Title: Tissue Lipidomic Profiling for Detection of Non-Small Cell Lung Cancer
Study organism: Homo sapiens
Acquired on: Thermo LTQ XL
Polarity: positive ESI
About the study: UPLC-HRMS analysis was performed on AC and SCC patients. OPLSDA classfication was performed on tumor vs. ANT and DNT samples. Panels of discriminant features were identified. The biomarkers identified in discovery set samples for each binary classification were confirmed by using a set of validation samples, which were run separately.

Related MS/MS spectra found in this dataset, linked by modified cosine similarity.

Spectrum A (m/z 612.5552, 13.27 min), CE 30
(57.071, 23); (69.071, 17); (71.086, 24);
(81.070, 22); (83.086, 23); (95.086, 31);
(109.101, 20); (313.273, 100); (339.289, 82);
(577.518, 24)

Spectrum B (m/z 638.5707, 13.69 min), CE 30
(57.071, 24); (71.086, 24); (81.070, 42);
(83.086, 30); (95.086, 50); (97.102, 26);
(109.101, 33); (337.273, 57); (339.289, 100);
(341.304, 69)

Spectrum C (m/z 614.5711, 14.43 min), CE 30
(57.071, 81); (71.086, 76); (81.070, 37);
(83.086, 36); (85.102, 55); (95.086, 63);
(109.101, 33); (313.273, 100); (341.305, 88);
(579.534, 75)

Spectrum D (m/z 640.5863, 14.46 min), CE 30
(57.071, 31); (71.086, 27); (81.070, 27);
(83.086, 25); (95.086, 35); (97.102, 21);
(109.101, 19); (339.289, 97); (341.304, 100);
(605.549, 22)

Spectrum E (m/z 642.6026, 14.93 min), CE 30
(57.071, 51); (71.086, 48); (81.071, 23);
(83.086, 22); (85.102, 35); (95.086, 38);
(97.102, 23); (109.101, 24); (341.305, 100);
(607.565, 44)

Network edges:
A to D: +28.031, +C2H4
B to D: +2.016, +H2
C to D: +26.015, +C2H2
D to E: +2.016, +H2

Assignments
D: Level 3: DG 18:0_18:1 | C39H74O5 | [M+NH4]+. Chain lengths come from the fragments; sn-positions and double-bond positions are open.
A: Lipid: DG 16:0_18:1 (C37H70O5, [M+NH4]+). Chain lengths come from the fragments; sn-positions and double-bond positions are open.
B: Ion formula C39H76NO5+; adduct and structure open. Class: Glycerolipids.
C: Fragments are those of a diacylglycerol. Mass fits DG 16:0_18:0, C37H72O5, as [M+NH4]+. Branching and the place of the chain on the backbone are not determined.
E: [M+NH4]+ of DG 18:0_18:0, C39H76O5 (rule-based lipid annotation).
